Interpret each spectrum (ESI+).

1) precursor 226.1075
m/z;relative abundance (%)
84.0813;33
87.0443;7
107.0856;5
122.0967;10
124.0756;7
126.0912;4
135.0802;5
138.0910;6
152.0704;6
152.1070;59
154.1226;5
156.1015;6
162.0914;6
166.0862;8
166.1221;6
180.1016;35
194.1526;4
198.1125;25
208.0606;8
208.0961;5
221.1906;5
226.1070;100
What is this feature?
The ion is C11H16NO4+. Eluted at 126 s.
Annotated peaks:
m/z 84.0813 C5H10N+ (loss of C6H6O4)
m/z 87.0443 C4H7O2+ (loss of C7H9NO2)
m/z 107.0856 C8H11+ (loss of C3H5NO4)
m/z 122.0967 C8H12N+ (loss of C3H4O4)
m/z 124.0756 C7H10NO+ (loss of C4H6O3)
m/z 126.0912 C7H12NO+ (loss of C4H4O3)
m/z 135.0802 C9H11O+ (loss of C2H5NO3)
m/z 138.0910 C8H12NO+ (loss of C3H4O3)
m/z 152.0704 C8H10NO2+ (loss of C3H6O2)
m/z 152.1070 C9H14NO+ (loss of C2H2O3)
m/z 154.1226 C9H16NO+ (loss of C2O3)
m/z 156.1015 C8H14NO2+ (loss of C3H2O2)
m/z 162.0914 C10H12NO+ (loss of CH2O2 + H2O)
m/z 166.0862 C9H12NO2+ (loss of C2H4O2)
m/z 180.1016 C10H14NO2+ (loss of CH2O2)
m/z 198.1125 C10H16NO3+ (loss of CO)
m/z 226.1070 C11H16NO4+ (precursor)

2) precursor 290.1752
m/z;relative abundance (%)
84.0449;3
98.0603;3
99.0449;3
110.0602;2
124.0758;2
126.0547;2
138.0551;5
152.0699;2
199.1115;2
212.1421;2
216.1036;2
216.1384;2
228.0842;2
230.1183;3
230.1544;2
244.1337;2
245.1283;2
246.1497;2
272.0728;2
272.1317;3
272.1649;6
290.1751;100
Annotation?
The ion is C17H24NO3+. Eluted at 127 s.
Annotated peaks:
m/z 84.0449 C4H6NO+
m/z 98.0603 C5H8NO+ (loss of C12H16O2)
m/z 99.0449 C5H7O2+ (loss of C12H17NO)
m/z 110.0602 C6H8NO+ (loss of C11H16O2)
m/z 124.0758 C7H10NO+ (loss of C10H14O2)
m/z 126.0547 C6H8NO2+ (loss of C11H16O)
m/z 138.0551 C7H8NO2+ (loss of C10H16O)
m/z 199.1115 C14H15O+ (loss of C3H9NO2)
m/z 216.1036 C13H14NO2+ (loss of C4H10O)
m/z 216.1384 C14H18NO+ (loss of C3H6O2)
m/z 230.1183 C14H16NO2+ (loss of C3H8O)
m/z 230.1544 C15H20NO+ (loss of C2H4O2)
m/z 244.1337 C15H18NO2+ (loss of C2H6O)
m/z 246.1497 C15H20NO2+ (loss of C2H4O)
m/z 272.1649 C17H22NO2+ (loss of H2O)
m/z 290.1751 C17H24NO3+ (precursor)

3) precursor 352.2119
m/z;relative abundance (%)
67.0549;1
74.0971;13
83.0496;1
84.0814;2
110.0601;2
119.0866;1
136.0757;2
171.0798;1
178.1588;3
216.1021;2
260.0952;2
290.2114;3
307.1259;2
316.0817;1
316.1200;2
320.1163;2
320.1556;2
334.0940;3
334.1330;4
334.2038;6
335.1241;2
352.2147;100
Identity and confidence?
The ion is C19H30NO5+. Eluted at 128 s.
Annotated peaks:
m/z 67.0549 C5H7+
m/z 74.0971 C4H12N+
m/z 83.0496 C5H7O+
m/z 84.0814 C5H10N+
m/z 110.0601 C6H8NO+
m/z 119.0866 C9H11+
m/z 136.0757 C8H10NO+
m/z 178.1588 C12H20N+ (loss of C7H10O5)
m/z 290.2114 C18H28NO2+ (loss of CH2O3)
m/z 352.2147 C19H30NO5+ (precursor)

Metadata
Source given for the study: environmental samples
MS platform: Q Exactive HF
Preparation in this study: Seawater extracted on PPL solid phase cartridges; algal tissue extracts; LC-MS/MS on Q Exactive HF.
Sample metadata: water position: Mid_water; extract: PPL solid phase extraction; material: seawater dissolved organic matter; setting: kelp forest site 2
Title: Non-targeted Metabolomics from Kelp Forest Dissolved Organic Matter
Keywords: Dissolved Organic Matter, DOM, Metabolomics, Kelp, Algae
MassIVE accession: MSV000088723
